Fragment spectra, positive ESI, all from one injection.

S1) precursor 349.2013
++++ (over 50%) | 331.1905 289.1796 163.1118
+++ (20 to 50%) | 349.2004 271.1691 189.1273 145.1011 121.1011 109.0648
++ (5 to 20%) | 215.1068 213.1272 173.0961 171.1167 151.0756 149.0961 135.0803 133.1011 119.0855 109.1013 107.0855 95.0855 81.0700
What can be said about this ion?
Ion formula C20H29O5+; adduct and structure open. Elutes at 564 s.
Peaks: 81.0700 C6H9+; 95.0855 C7H11+; 107.0855 C8H11+; 109.0648 C7H9O+; 109.1013 C8H13+; 119.0855 C9H11+; 121.1011 C9H13+; 133.1011 C10H13+; 135.0803 C9H11O+; 145.1011 C11H13+; 149.0961 C10H13O+; 151.0756 C9H11O2+; 163.1118 C11H15O+; 171.1167 C13H15+; 173.0961 C12H13O+; 189.1273 C13H17O+; 213.1272 C15H17O+; 215.1068 C14H15O2+; 271.1691 C18H23O2+; 289.1796 C18H25O3+; 331.1905 C20H27O4+; 349.2004 C20H29O5+ (precursor)

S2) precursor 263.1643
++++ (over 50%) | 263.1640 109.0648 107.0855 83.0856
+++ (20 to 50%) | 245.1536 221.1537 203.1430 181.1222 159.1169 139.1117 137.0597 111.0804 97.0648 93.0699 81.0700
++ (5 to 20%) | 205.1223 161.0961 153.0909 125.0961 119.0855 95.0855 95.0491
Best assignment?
Ion formula C16H23O3+; adduct and structure open. Elutes at 560 s.
Peaks: 81.0700 C6H9+; 83.0856 C6H11+; 93.0699 C7H9+; 95.0491 C6H7O+; 95.0855 C7H11+; 97.0648 C6H9O+; 107.0855 C8H11+; 109.0648 C7H9O+; 111.0804 C7H11O+; 119.0855 C9H11+; 125.0961 C8H13O+; 137.0597 C8H9O2+; 139.1117 C9H15O+; 153.0909 C9H13O2+; 159.1169 C12H15+; 161.0961 C11H13O+; 181.1222 C11H17O2+; 203.1430 C14H19O+; 205.1223 C13H17O2+; 221.1537 C14H21O2+; 245.1536 C16H21O2+; 263.1640 C16H23O3+ (precursor)

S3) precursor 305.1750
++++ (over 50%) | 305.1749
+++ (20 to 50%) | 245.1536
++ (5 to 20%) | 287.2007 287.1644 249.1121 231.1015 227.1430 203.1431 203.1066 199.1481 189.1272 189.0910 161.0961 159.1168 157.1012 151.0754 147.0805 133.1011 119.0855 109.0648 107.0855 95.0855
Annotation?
Ion formula C18H25O4+; adduct and structure open. Elutes at 568 s.
Peaks: 95.0855 C7H11+; 107.0855 C8H11+; 109.0648 C7H9O+; 119.0855 C9H11+; 133.1011 C10H13+; 147.0805 C10H11O+; 151.0754 C9H11O2+; 157.1012 C12H13+; 159.1168 C12H15+; 161.0961 C11H13O+; 189.0910 C12H13O2+; 189.1272 C13H17O+; 199.1481 C15H19+; 203.1066 C13H15O2+; 203.1431 C14H19O+; 227.1430 C16H19O+; 231.1015 C14H15O3+; 245.1536 C16H21O2+; 249.1121 C14H17O4+; 287.1644 C18H23O3+; 305.1749 C18H25O4+ (precursor)

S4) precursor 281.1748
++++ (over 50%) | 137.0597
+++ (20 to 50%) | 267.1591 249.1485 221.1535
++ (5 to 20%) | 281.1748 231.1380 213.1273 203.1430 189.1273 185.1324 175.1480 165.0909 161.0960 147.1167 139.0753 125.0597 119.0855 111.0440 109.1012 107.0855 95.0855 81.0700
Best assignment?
C16H25O4+; most likely C16H24O4 as [M+H]+. No structure assigned. Elutes at 556 s.
Peaks: 81.0700 C6H9+; 95.0855 C7H11+; 107.0855 C8H11+; 109.1012 C8H13+; 111.0440 C6H7O2+; 119.0855 C9H11+; 125.0597 C7H9O2+; 137.0597 C8H9O2+; 139.0753 C8H11O2+; 147.1167 C11H15+; 161.0960 C11H13O+; 165.0909 C10H13O2+; 175.1480 C13H19+; 185.1324 C14H17+; 189.1273 C13H17O+; 203.1430 C14H19O+; 213.1273 C15H17O+; 221.1535 C14H21O2+; 231.1380 C15H19O2+; 249.1485 C15H21O3+; 267.1591 C15H23O4+; 281.1748 C16H25O4+ (precursor)

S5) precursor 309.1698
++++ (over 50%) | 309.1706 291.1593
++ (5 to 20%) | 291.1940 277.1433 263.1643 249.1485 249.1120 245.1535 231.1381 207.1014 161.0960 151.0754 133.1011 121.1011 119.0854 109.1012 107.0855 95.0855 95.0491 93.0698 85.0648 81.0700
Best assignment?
Ion formula C17H25O5+; adduct and structure open. Elutes at 552 s.
Peaks: 81.0700 C6H9+; 85.0648 C5H9O+; 93.0698 C7H9+; 95.0491 C6H7O+; 95.0855 C7H11+; 107.0855 C8H11+; 109.1012 C8H13+; 119.0854 C9H11+; 121.1011 C9H13+; 133.1011 C10H13+; 151.0754 C9H11O2+; 161.0960 C11H13O+; 207.1014 C12H15O3+; 231.1381 C15H19O2+; 245.1535 C16H21O2+; 249.1120 C14H17O4+; 249.1485 C15H21O3+; 263.1643 C16H23O3+; 277.1433 C16H21O4+; 291.1593 C17H23O4+; 309.1706 C17H25O5+ (precursor)

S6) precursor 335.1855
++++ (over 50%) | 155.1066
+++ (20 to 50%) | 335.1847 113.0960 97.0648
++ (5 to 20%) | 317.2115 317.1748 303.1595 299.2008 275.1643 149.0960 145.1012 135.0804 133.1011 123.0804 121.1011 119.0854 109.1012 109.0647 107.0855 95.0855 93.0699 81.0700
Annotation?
Ion formula C19H27O5+; adduct and structure open. Elutes at 549 s.
Peaks: 81.0700 C6H9+; 93.0699 C7H9+; 95.0855 C7H11+; 97.0648 C6H9O+; 107.0855 C8H11+; 109.0647 C7H9O+; 109.1012 C8H13+; 113.0960 C7H13O+; 119.0854 C9H11+; 121.1011 C9H13+; 123.0804 C8H11O+; 133.1011 C10H13+; 135.0804 C9H11O+; 145.1012 C11H13+; 149.0960 C10H13O+; 155.1066 C9H15O2+; 275.1643 C17H23O3+; 303.1595 C18H23O4+; 317.1748 C19H25O4+; 335.1847 C19H27O5+ (precursor)

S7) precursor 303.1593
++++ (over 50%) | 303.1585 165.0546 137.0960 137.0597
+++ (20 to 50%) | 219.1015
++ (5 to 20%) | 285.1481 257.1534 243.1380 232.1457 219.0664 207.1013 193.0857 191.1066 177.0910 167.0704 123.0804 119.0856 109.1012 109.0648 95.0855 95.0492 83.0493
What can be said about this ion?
Ion formula C18H23O4+; adduct and structure open. Elutes at 553 s.
Peaks: 83.0493 C5H7O+; 95.0492 C6H7O+; 95.0855 C7H11+; 109.0648 C7H9O+; 109.1012 C8H13+; 119.0856 C9H11+; 123.0804 C8H11O+; 137.0597 C8H9O2+; 137.0960 C9H13O+; 165.0546 C9H9O3+; 167.0704 C9H11O3+; 177.0910 C11H13O2+; 191.1066 C12H15O2+; 193.0857 C11H13O3+; 207.1013 C12H15O3+; 219.1015 C13H15O3+; 243.1380 C16H19O2+; 257.1534 C17H21O2+; 285.1481 C18H21O3+; 303.1585 C18H23O4+ (precursor)

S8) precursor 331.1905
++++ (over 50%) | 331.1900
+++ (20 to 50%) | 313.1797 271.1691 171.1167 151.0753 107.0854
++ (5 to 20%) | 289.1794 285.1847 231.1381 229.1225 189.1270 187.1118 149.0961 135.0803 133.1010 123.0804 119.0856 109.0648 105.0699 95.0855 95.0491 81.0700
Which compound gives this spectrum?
Ion formula C20H27O4+; adduct and structure open. Elutes at 548 s.
Peaks: 81.0700 C6H9+; 95.0491 C6H7O+; 95.0855 C7H11+; 105.0699 C8H9+; 107.0854 C8H11+; 109.0648 C7H9O+; 119.0856 C9H11+; 123.0804 C8H11O+; 133.1010 C10H13+; 135.0803 C9H11O+; 149.0961 C10H13O+; 151.0753 C9H11O2+; 171.1167 C13H15+; 187.1118 C13H15O+; 189.1270 C13H17O+; 229.1225 C15H17O2+; 231.1381 C15H19O2+; 271.1691 C18H23O2+; 285.1847 C19H25O2+; 289.1794 C18H25O3+; 313.1797 C20H25O3+; 331.1900 C20H27O4+ (precursor)

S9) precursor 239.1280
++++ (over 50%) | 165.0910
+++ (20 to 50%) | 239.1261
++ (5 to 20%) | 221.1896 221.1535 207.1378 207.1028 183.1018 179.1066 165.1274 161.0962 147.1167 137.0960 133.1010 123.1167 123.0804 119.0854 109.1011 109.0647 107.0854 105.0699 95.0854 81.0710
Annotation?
Ion formula C13H19O4+; adduct and structure open. Elutes at 553 s.
Peaks: 95.0854 C7H11+; 105.0699 C8H9+; 107.0854 C8H11+; 109.0647 C7H9O+; 109.1011 C8H13+; 119.0854 C9H11+; 123.0804 C8H11O+; 123.1167 C9H15+; 133.1010 C10H13+; 137.0960 C9H13O+; 147.1167 C11H15+; 161.0962 C11H13O+; 165.0910 C10H13O2+; 165.1274 C11H17O+; 179.1066 C11H15O2+; 183.1018 C10H15O3+; 239.1261 C13H19O4+ (precursor)

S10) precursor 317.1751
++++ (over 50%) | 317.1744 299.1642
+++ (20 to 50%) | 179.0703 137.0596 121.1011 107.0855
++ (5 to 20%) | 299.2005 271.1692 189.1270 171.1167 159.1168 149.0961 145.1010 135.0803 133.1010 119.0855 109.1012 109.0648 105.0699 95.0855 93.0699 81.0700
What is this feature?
Ion formula C19H25O4+; adduct and structure open. Elutes at 564 s.
Peaks: 81.0700 C6H9+; 93.0699 C7H9+; 95.0855 C7H11+; 105.0699 C8H9+; 107.0855 C8H11+; 109.0648 C7H9O+; 109.1012 C8H13+; 119.0855 C9H11+; 121.1011 C9H13+; 133.1010 C10H13+; 135.0803 C9H11O+; 137.0596 C8H9O2+; 145.1010 C11H13+; 149.0961 C10H13O+; 159.1168 C12H15+; 171.1167 C13H15+; 179.0703 C10H11O3+; 189.1270 C13H17O+; 271.1692 C18H23O2+; 299.1642 C19H23O3+; 317.1744 C19H25O4+ (precursor)

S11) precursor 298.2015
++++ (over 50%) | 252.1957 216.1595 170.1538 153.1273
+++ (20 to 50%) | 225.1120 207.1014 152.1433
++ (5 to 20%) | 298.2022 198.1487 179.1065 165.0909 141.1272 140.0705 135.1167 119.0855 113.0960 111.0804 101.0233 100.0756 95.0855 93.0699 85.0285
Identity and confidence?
C16H28NO4+; most likely C16H27NO4 as [M+H]+. No structure assigned. Class: Carboxylic acids and derivatives. Elutes at 546 s.
Peaks: 85.0285 C4H5O2+; 93.0699 C7H9+; 95.0855 C7H11+; 100.0756 C5H10NO+; 101.0233 C4H5O3+; 111.0804 C7H11O+; 113.0960 C7H13O+; 119.0855 C9H11+; 135.1167 C10H15+; 140.0705 C7H10NO2+; 141.1272 C9H17O+; 152.1433 C10H18N+; 153.1273 C10H17O+; 165.0909 C10H13O2+; 170.1538 C10H20NO+; 179.1065 C11H15O2+; 198.1487 C11H20NO2+; 216.1595 C11H22NO3+; 225.1120 C12H17O4+; 252.1957 C15H26NO2+; 298.2022 C16H28NO4+ (precursor)

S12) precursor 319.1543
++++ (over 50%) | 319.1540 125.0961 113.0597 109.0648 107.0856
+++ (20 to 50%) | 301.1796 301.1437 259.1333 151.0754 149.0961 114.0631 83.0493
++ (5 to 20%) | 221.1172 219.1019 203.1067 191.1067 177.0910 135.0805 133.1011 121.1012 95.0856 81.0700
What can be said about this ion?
Ion formula C18H23O5+; adduct and structure open. May be an in-source fragment. Elutes at 563 s.
Peaks: 81.0700 C6H9+; 83.0493 C5H7O+; 95.0856 C7H11+; 107.0856 C8H11+; 109.0648 C7H9O+; 113.0597 C6H9O2+; 121.1012 C9H13+; 125.0961 C8H13O+; 133.1011 C10H13+; 135.0805 C9H11O+; 149.0961 C10H13O+; 151.0754 C9H11O2+; 177.0910 C11H13O2+; 191.1067 C12H15O2+; 203.1067 C13H15O2+; 219.1019 C13H15O3+; 221.1172 C13H17O3+; 259.1333 C16H19O3+; 301.1437 C18H21O4+; 319.1540 C18H23O5+ (precursor)

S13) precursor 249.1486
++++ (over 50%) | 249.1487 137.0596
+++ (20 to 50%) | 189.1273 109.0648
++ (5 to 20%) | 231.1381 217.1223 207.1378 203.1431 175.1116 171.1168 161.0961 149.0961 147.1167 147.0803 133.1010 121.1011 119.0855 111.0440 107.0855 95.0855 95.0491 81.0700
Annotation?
Ion formula C15H21O3+; adduct and structure open. Elutes at 556 s.
Peaks: 81.0700 C6H9+; 95.0491 C6H7O+; 95.0855 C7H11+; 107.0855 C8H11+; 109.0648 C7H9O+; 111.0440 C6H7O2+; 119.0855 C9H11+; 121.1011 C9H13+; 133.1010 C10H13+; 137.0596 C8H9O2+; 147.0803 C10H11O+; 147.1167 C11H15+; 149.0961 C10H13O+; 161.0961 C11H13O+; 171.1168 C13H15+; 175.1116 C12H15O+; 189.1273 C13H17O+; 203.1431 C14H19O+; 207.1378 C13H19O2+; 217.1223 C14H17O2+; 231.1381 C15H19O2+; 249.1487 C15H21O3+ (precursor)

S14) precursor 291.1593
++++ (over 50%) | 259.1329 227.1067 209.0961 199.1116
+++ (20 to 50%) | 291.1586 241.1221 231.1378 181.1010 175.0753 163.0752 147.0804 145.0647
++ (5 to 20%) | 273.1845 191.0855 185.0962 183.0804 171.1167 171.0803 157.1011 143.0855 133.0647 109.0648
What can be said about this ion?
Ion formula C17H23O4+; adduct and structure open. Elutes at 552 s.
Peaks: 109.0648 C7H9O+; 133.0647 C9H9O+; 143.0855 C11H11+; 145.0647 C10H9O+; 147.0804 C10H11O+; 157.1011 C12H13+; 163.0752 C10H11O2+; 171.0803 C12H11O+; 171.1167 C13H15+; 175.0753 C11H11O2+; 181.1010 C14H13+; 185.0962 C13H13O+; 191.0855 C15H11+; 199.1116 C14H15O+; 209.0961 C15H13O+; 227.1067 C15H15O2+; 231.1378 C15H19O2+; 241.1221 C16H17O2+; 259.1329 C16H19O3+; 291.1586 C17H23O4+ (precursor)

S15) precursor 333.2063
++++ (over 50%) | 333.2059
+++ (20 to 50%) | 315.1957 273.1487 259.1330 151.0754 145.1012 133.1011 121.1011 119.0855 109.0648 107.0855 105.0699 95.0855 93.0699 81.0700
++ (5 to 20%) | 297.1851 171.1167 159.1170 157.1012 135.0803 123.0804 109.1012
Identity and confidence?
Ion formula C20H29O4+; adduct and structure open. Elutes at 565 s.
Peaks: 81.0700 C6H9+; 93.0699 C7H9+; 95.0855 C7H11+; 105.0699 C8H9+; 107.0855 C8H11+; 109.0648 C7H9O+; 109.1012 C8H13+; 119.0855 C9H11+; 121.1011 C9H13+; 123.0804 C8H11O+; 133.1011 C10H13+; 135.0803 C9H11O+; 145.1012 C11H13+; 151.0754 C9H11O2+; 157.1012 C12H13+; 159.1170 C12H15+; 171.1167 C13H15+; 259.1330 C16H19O3+; 273.1487 C17H21O3+; 297.1851 C20H25O2+; 315.1957 C20H27O3+; 333.2059 C20H29O4+ (precursor)

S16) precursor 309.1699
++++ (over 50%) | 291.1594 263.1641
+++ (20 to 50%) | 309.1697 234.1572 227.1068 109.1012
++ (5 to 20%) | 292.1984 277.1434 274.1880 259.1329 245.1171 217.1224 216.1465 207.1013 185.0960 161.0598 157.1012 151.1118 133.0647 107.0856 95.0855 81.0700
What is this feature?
Ion formula C17H25O5+; adduct and structure open. Elutes at 560 s.
Peaks: 81.0700 C6H9+; 95.0855 C7H11+; 107.0856 C8H11+; 109.1012 C8H13+; 133.0647 C9H9O+; 151.1118 C10H15O+; 157.1012 C12H13+; 161.0598 C10H9O2+; 207.1013 C12H15O3+; 217.1224 C14H17O2+; 227.1068 C15H15O2+; 245.1171 C15H17O3+; 259.1329 C16H19O3+; 263.1641 C16H23O3+; 277.1434 C16H21O4+; 291.1594 C17H23O4+; 309.1697 C17H25O5+ (precursor)

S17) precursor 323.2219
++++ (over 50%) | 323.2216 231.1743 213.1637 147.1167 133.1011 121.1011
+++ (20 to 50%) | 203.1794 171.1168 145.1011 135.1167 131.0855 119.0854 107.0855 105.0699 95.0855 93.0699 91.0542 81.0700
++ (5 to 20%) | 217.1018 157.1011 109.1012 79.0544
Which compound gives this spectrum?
Ion formula C19H31O4+; adduct and structure open. Elutes at 560 s.
Peaks: 79.0544 C6H7+; 81.0700 C6H9+; 91.0542 C7H7+; 93.0699 C7H9+; 95.0855 C7H11+; 105.0699 C8H9+; 107.0855 C8H11+; 109.1012 C8H13+; 119.0854 C9H11+; 121.1011 C9H13+; 131.0855 C10H11+; 133.1011 C10H13+; 135.1167 C10H15+; 145.1011 C11H13+; 147.1167 C11H15+; 157.1011 C12H13+; 171.1168 C13H15+; 203.1794 C15H23+; 213.1637 C16H21+; 231.1743 C16H23O+; 323.2216 C19H31O4+ (precursor)

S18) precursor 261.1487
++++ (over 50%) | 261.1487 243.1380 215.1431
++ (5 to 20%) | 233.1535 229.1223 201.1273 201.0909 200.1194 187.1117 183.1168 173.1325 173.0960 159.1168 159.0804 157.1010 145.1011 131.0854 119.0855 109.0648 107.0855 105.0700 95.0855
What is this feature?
Ion formula C16H21O3+; adduct and structure open. Elutes at 550 s.
Peaks: 95.0855 C7H11+; 105.0700 C8H9+; 107.0855 C8H11+; 109.0648 C7H9O+; 119.0855 C9H11+; 131.0854 C10H11+; 145.1011 C11H13+; 157.1010 C12H13+; 159.0804 C11H11O+; 159.1168 C12H15+; 173.0960 C12H13O+; 173.1325 C13H17+; 183.1168 C14H15+; 187.1117 C13H15O+; 201.0909 C13H13O2+; 201.1273 C14H17O+; 215.1431 C15H19O+; 229.1223 C15H17O2+; 233.1535 C15H21O2+; 243.1380 C16H19O2+; 261.1487 C16H21O3+ (precursor)

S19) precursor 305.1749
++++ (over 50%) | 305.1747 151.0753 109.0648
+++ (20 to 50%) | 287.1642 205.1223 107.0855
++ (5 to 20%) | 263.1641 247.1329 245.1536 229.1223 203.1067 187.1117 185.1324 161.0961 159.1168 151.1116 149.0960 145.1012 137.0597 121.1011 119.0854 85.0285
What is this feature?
Ion formula C18H25O4+; adduct and structure open. Elutes at 546 s.
Peaks: 85.0285 C4H5O2+; 107.0855 C8H11+; 109.0648 C7H9O+; 119.0854 C9H11+; 121.1011 C9H13+; 137.0597 C8H9O2+; 145.1012 C11H13+; 149.0960 C10H13O+; 151.0753 C9H11O2+; 151.1116 C10H15O+; 159.1168 C12H15+; 161.0961 C11H13O+; 185.1324 C14H17+; 187.1117 C13H15O+; 203.1067 C13H15O2+; 205.1223 C13H17O2+; 229.1223 C15H17O2+; 245.1536 C16H21O2+; 247.1329 C15H19O3+; 263.1641 C16H23O3+; 287.1642 C18H23O3+; 305.1747 C18H25O4+ (precursor)

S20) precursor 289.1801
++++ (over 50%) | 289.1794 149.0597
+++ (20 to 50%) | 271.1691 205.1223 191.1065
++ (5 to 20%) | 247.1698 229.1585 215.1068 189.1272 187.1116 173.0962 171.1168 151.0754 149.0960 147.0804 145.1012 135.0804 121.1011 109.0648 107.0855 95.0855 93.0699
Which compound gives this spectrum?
Ion formula C18H25O3+; adduct and structure open. Elutes at 567 s.
Peaks: 93.0699 C7H9+; 95.0855 C7H11+; 107.0855 C8H11+; 109.0648 C7H9O+; 121.1011 C9H13+; 135.0804 C9H11O+; 145.1012 C11H13+; 147.0804 C10H11O+; 149.0597 C9H9O2+; 149.0960 C10H13O+; 151.0754 C9H11O2+; 171.1168 C13H15+; 173.0962 C12H13O+; 187.1116 C13H15O+; 189.1272 C13H17O+; 191.1065 C12H15O2+; 205.1223 C13H17O2+; 215.1068 C14H15O2+; 229.1585 C16H21O+; 247.1698 C16H23O2+; 271.1691 C18H23O2+; 289.1794 C18H25O3+ (precursor)

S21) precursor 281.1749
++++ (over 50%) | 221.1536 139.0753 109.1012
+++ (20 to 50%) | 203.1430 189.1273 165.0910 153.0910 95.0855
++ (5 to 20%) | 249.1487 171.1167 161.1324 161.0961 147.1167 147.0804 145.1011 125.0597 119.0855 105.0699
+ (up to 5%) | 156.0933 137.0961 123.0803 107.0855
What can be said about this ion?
C16H25O4+; most likely C16H24O4 as [M+H]+. No structure assigned. Elutes at 548 s.
Peaks: 95.0855 C7H11+; 105.0699 C8H9+; 107.0855 C8H11+; 109.1012 C8H13+; 119.0855 C9H11+; 123.0803 C8H11O+; 125.0597 C7H9O2+; 137.0961 C9H13O+; 139.0753 C8H11O2+; 145.1011 C11H13+; 147.0804 C10H11O+; 147.1167 C11H15+; 153.0910 C9H13O2+; 161.0961 C11H13O+; 161.1324 C12H17+; 165.0910 C10H13O2+; 171.1167 C13H15+; 189.1273 C13H17O+; 203.1430 C14H19O+; 221.1536 C14H21O2+; 249.1487 C15H21O3+

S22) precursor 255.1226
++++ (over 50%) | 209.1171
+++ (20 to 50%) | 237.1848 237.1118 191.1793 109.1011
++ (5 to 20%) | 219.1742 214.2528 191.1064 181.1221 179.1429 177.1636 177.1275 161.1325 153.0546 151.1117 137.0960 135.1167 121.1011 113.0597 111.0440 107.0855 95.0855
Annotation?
C13H19O5+; most likely C13H18O5 as [M+H]+. No structure assigned. Elutes at 557 s.
Peaks: 95.0855 C7H11+; 107.0855 C8H11+; 109.1011 C8H13+; 111.0440 C6H7O2+; 113.0597 C6H9O2+; 121.1011 C9H13+; 135.1167 C10H15+; 137.0960 C9H13O+; 151.1117 C10H15O+; 153.0546 C8H9O3+; 177.1275 C12H17O+; 181.1221 C11H17O2+; 191.1064 C12H15O2+; 209.1171 C12H17O3+; 237.1118 C13H17O4+

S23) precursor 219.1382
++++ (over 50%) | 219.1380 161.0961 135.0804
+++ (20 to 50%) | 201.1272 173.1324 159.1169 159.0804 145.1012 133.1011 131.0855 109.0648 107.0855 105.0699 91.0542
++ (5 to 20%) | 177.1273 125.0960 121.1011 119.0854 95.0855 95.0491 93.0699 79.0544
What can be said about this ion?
Ion formula C14H19O2+; adduct and structure open. Elutes at 556 s.
Peaks: 79.0544 C6H7+; 91.0542 C7H7+; 93.0699 C7H9+; 95.0491 C6H7O+; 95.0855 C7H11+; 105.0699 C8H9+; 107.0855 C8H11+; 109.0648 C7H9O+; 119.0854 C9H11+; 121.1011 C9H13+; 125.0960 C8H13O+; 131.0855 C10H11+; 133.1011 C10H13+; 135.0804 C9H11O+; 145.1012 C11H13+; 159.0804 C11H11O+; 159.1169 C12H15+; 161.0961 C11H13O+; 173.1324 C13H17+; 177.1273 C12H17O+; 201.1272 C14H17O+; 219.1380 C14H19O2+ (precursor)

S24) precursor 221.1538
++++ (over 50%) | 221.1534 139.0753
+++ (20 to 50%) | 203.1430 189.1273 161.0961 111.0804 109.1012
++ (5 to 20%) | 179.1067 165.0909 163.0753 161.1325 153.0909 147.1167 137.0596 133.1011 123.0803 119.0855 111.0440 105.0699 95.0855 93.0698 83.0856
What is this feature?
Ion formula C14H21O2+; adduct and structure open. Elutes at 548 s.
Peaks: 83.0856 C6H11+; 93.0698 C7H9+; 95.0855 C7H11+; 105.0699 C8H9+; 109.1012 C8H13+; 111.0440 C6H7O2+; 111.0804 C7H11O+; 119.0855 C9H11+; 123.0803 C8H11O+; 133.1011 C10H13+; 137.0596 C8H9O2+; 139.0753 C8H11O2+; 147.1167 C11H15+; 153.0909 C9H13O2+; 161.0961 C11H13O+; 161.1325 C12H17+; 163.0753 C10H11O2+; 165.0909 C10H13O2+; 179.1067 C11H15O2+; 189.1273 C13H17O+; 203.1430 C14H19O+; 221.1534 C14H21O2+ (precursor)

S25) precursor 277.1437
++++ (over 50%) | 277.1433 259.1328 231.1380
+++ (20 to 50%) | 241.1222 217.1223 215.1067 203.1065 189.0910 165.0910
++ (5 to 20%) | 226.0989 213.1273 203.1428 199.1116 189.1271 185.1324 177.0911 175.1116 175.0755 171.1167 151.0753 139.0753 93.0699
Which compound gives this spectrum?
Ion formula C16H21O4+; adduct and structure open. Elutes at 547 s.
Peaks: 93.0699 C7H9+; 139.0753 C8H11O2+; 151.0753 C9H11O2+; 165.0910 C10H13O2+; 171.1167 C13H15+; 175.0755 C11H11O2+; 175.1116 C12H15O+; 177.0911 C11H13O2+; 185.1324 C14H17+; 189.0910 C12H13O2+; 189.1271 C13H17O+; 199.1116 C14H15O+; 203.1065 C13H15O2+; 203.1428 C14H19O+; 213.1273 C15H17O+; 215.1067 C14H15O2+; 217.1223 C14H17O2+; 231.1380 C15H19O2+; 241.1222 C16H17O2+; 259.1328 C16H19O3+; 277.1433 C16H21O4+ (precursor)

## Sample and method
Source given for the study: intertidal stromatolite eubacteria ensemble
Instrument: Q Exactive
Preparation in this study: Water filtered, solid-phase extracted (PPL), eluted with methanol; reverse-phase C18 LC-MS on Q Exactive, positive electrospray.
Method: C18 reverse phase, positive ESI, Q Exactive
Site: S9
Extract: methanol (100%)
Material: pool water (dissolved organic matter)
Setting: marine water
Data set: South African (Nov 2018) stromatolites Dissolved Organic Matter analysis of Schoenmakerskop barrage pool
